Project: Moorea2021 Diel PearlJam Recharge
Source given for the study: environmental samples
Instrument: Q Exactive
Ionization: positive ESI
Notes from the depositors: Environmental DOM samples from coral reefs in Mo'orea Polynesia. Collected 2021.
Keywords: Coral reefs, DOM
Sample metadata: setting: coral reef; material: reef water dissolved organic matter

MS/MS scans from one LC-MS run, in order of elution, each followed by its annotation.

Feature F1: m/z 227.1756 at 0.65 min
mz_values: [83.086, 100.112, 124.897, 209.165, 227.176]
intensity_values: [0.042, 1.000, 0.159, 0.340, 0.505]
ann: ["C6H11+", "C6H14N+", null, "C12H21N2O+ (H2O lost)", "C12H23N2O2+ (precursor)"]
Interpretation: The ion is C12H23N2O2+.

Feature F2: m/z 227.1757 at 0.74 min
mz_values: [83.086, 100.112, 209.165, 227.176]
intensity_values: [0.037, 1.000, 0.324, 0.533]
ann: [null, "C6H14N+", "C12H21N2O+ (H2O lost)", "C12H23N2O2+ (precursor)"]
Interpretation: The ion is C12H23N2O2+.

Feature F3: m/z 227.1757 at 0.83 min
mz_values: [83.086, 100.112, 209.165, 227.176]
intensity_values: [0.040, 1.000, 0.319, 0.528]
ann: [null, "C6H14N+", "C12H21N2O+ (H2O lost)", "C12H23N2O2+ (precursor)"]
Interpretation: The ion is C12H23N2O2+.

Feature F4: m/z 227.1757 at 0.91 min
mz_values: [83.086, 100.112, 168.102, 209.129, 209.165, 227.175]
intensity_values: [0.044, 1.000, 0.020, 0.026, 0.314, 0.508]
ann: ["C6H11+", "C6H14N+", null, null, "C12H21N2O+ (H2O lost)", "C12H23N2O2+ (precursor)"]
Interpretation: The ion is C12H23N2O2+.

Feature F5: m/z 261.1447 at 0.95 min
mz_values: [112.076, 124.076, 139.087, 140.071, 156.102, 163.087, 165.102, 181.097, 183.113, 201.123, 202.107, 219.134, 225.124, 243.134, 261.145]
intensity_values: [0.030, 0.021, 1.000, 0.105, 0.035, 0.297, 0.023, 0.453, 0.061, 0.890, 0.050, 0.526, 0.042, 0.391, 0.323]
ann: [null, null, "C7H11N2O+", "C7H10NO2+", null, "C9H11N2O+ (C2H10O4 lost)", null, "C9H13N2O2+ (C2H8O3 lost)", "C9H15N2O2+ (C2H6O3 lost)", "C9H17N2O3+ (C2H4O2 lost)", "C9H16NO4+ (C2H5NO lost)", "C9H19N2O4+ (C2H2O lost)", "C11H17N2O3+ (2 H2O lost)", "C11H19N2O4+ (H2O lost)", "C11H21N2O5+ (precursor)"]
Interpretation: Ion C11H21N2O5+, likely [M+H]+ of C11H20N2O5; structure open.
Chance of each structure for C11H20N2O5 [M+H]+: pochonicine, CC(=O)NCC1C(O)C(O)C2C(O)CC(CO)N12 (12%); none of these (88%)

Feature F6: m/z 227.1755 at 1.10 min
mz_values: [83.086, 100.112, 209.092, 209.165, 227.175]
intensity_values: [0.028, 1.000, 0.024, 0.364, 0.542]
ann: [null, "C6H14N+", null, "C12H21N2O+ (H2O lost)", "C12H23N2O2+ (precursor)"]
Interpretation: The ion is C12H23N2O2+.

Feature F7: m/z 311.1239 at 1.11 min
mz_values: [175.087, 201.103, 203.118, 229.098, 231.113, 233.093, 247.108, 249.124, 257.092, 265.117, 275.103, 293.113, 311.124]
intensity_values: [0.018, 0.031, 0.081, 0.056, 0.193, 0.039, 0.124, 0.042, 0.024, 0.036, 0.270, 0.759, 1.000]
ann: [null, "C12H13N2O+", "C12H15N2O+", "C13H13N2O2+ (CH6O4 lost)", "C13H15N2O2+ (CH4O4 lost)", "C12H13N2O3+ (C2H6O3 lost)", "C13H15N2O3+ (CH2O2 + H2O lost)", "C13H17N2O3+ (CH2O3 lost)", null, null, "C14H15N2O4+ (2 H2O lost)", "C14H17N2O5+ (H2O lost)", "C14H19N2O6+ (precursor)"]
Interpretation: Ion C14H19N2O6+, likely [M+H]+ of C14H18N2O6; structure open.
Chance of each structure for C14H18N2O6 [M+H]+: O=C(O)CCCNC1=CC(=O)C(NCCCC(=O)O)=CC1=O (14%); O=C(O)CCCCNC=CC1=CC(C(=O)O)=NC(C(=O)O)C1 (in silico) (6%); none of these (80%)

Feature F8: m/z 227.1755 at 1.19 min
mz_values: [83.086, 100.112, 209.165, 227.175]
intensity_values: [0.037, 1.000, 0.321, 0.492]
ann: [null, "C6H14N+", "C12H21N2O+ (H2O lost)", "C12H23N2O2+ (precursor)"]
Interpretation: The ion is C12H23N2O2+.

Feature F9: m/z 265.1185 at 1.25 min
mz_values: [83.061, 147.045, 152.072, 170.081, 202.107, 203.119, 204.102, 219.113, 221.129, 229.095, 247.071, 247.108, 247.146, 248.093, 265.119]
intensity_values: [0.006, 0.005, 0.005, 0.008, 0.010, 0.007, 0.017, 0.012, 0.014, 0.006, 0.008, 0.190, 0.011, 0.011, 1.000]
ann: [null, null, null, "C8H12NO3+ (C5H5NO lost)", null, null, "C12H14NO2+ (CH3NO2 lost)", "C12H15N2O2+ (CH2O2 lost)", "C12H17N2O2+ (CO2 lost)", null, null, "C13H15N2O3+ (H2O lost)", null, "C13H14NO4+ (NH3 lost)", "C13H17N2O4+ (precursor)"]
Interpretation: Ion C13H17N2O4+, likely [M+H]+ of C13H16N2O4; structure open.

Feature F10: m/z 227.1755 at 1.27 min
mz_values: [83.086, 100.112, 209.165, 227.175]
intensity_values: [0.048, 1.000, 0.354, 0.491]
ann: ["C6H11+", "C6H14N+", "C12H21N2O+ (H2O lost)", "C12H23N2O2+ (precursor)"]
Interpretation: The ion is C12H23N2O2+.

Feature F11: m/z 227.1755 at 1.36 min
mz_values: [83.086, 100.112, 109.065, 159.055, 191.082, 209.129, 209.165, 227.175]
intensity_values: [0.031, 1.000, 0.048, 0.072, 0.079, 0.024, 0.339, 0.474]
ann: [null, "C6H14N+", "C7H9O+", null, null, null, "C12H21N2O+ (H2O lost)", "C12H23N2O2+ (precursor)"]
Interpretation: The ion is C12H23N2O2+.

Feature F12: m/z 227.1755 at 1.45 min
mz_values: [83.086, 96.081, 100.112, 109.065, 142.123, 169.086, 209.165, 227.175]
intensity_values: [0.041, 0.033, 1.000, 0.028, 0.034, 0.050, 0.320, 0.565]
ann: ["C6H11+", null, "C6H14N+", null, null, null, "C12H21N2O+ (H2O lost)", "C12H23N2O2+ (precursor)"]
Interpretation: The ion is C12H23N2O2+.

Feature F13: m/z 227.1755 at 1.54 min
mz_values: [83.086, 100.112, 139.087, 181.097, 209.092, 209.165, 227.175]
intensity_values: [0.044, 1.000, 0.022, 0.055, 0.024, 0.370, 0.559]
ann: ["C6H11+", "C6H14N+", null, null, null, "C12H21N2O+ (H2O lost)", "C12H23N2O2+ (precursor)"]
Interpretation: The ion is C12H23N2O2+.

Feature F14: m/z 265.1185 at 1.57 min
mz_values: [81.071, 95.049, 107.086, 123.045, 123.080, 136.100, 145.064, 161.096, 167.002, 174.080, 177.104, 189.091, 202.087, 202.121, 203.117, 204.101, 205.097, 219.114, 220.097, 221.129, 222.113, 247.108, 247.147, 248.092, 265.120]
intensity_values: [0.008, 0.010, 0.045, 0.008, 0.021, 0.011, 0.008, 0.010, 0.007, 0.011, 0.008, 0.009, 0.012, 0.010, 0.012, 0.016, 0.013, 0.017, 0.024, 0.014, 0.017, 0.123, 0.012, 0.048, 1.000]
ann: ["C6H9+", "C6H7O+", "C8H11+", "C7H7O2+", "C8H11O+", null, "C10H9O+", "C11H13O+", null, null, null, "C12H13O2+ (CH4N2O2 lost)", "C12H12NO2+ (CH5NO2 lost)", null, "C12H15N2O+ (CH2O3 lost)", "C12H14NO2+ (CH3NO2 lost)", "C11H13N2O2+ (C2H4O2 lost)", null, "C12H14NO3+ (CH3NO lost)", "C12H17N2O2+ (CO2 lost)", "C12H16NO3+ (HNCO lost)", "C13H15N2O3+ (H2O lost)", null, "C13H14NO4+ (NH3 lost)", "C13H17N2O4+ (precursor)"]
Interpretation: The ion is C13H17N2O4+.
Chance of each structure for C13H16N2O4 [M+H]+: CC1(O)CC2C3CC(C2C(=N)O1)C1C(=N)OC(=O)C31 (7%); COc1ccc(C2=NNC(=O)CC2CO)cc1OC (4%); CCC(=N)c1cc2c(c(=O)[nH]1)COC(=O)C2(O)CC (4%); none of these (85%)

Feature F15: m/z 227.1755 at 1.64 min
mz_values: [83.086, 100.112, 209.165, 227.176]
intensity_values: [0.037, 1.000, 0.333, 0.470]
ann: [null, "C6H14N+", "C12H21N2O+ (H2O lost)", "C12H23N2O2+ (precursor)"]
Interpretation: The ion is C12H23N2O2+.

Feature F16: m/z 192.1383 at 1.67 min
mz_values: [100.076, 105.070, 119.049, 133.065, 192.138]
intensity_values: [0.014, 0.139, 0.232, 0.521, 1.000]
ann: [null, "C8H9+ (C4H9NO lost)", "C8H7O+ (C4H11N lost)", "C9H9O+ (C3H9N lost)", "C12H18NO+ (precursor)"]
Interpretation: The ion is C12H18NO+. Likely class: Benzene and substituted derivatives.

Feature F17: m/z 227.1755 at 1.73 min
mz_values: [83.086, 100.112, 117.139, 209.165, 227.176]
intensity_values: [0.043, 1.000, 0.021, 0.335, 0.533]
ann: ["C6H11+", "C6H14N+", null, "C12H21N2O+ (H2O lost)", "C12H23N2O2+ (precursor)"]
Interpretation: The ion is C12H23N2O2+.

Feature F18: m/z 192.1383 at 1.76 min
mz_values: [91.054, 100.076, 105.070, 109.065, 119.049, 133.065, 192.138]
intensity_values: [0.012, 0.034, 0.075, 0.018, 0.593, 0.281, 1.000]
ann: ["C7H7+", "C5H10NO+ (C7H8 lost)", "C8H9+ (C4H9NO lost)", "C7H9O+ (C5H9N lost)", "C8H7O+ (C4H11N lost)", "C9H9O+ (C3H9N lost)", "C12H18NO+ (precursor)"]
Interpretation: Level 3: C12H17NO | [M+H]+ | DEET or isomer | CCN(CC)C(=O)c1cccc(C)c1. Belongs to Benzenoids > Benzene and substituted derivatives.

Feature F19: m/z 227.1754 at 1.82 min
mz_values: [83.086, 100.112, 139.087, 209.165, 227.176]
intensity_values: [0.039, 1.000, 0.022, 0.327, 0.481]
ann: [null, "C6H14N+", null, "C12H21N2O+ (H2O lost)", "C12H23N2O2+ (precursor)"]
Interpretation: The ion is C12H23N2O2+.

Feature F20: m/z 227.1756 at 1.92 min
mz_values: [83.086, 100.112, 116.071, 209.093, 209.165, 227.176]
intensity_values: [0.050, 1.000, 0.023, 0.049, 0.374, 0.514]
ann: ["C6H11+", "C6H14N+", null, null, "C12H21N2O+ (H2O lost)", "C12H23N2O2+ (precursor)"]
Interpretation: The ion is C12H23N2O2+.

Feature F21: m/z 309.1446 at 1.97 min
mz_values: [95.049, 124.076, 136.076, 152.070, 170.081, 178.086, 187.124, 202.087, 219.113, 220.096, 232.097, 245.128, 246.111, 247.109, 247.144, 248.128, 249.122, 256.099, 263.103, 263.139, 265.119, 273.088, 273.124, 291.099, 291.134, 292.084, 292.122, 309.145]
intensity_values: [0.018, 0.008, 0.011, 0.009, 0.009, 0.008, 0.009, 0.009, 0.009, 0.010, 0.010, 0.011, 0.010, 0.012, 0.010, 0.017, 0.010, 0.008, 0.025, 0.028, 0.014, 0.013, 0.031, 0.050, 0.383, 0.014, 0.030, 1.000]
ann: ["C6H7O+", null, null, null, null, null, null, null, null, null, null, null, null, null, null, "C14H18NO3+ (CH3NO2 lost)", null, null, "C13H15N2O4+ (C2H6O lost)", "C14H19N2O3+ (CH2O2 lost)", null, null, "C15H17N2O3+ (2 H2O lost)", null, "C15H19N2O4+ (H2O lost)", null, null, "C15H21N2O5+ (precursor)"]
Interpretation: The ion is C15H21N2O5+.

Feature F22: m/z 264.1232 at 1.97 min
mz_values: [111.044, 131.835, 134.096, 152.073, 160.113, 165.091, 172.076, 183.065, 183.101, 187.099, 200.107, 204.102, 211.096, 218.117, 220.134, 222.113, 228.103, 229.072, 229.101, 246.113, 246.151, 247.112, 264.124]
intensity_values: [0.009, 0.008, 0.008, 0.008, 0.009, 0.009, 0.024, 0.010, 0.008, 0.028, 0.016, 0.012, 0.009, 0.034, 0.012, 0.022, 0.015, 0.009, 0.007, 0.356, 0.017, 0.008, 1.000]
ann: [null, null, null, null, null, null, "C11H10NO+ (C3H8O3 lost)", null, null, null, "C13H14NO+ (CH2O2 + H2O lost)", null, null, null, null, "C12H16NO3+ (C2H2O lost)", null, null, null, "C14H16NO3+ (H2O lost)", null, null, "C14H18NO4+ (precursor)"]
Interpretation: Ion C14H18NO4+, likely [M+H]+ of C14H17NO4; structure open.
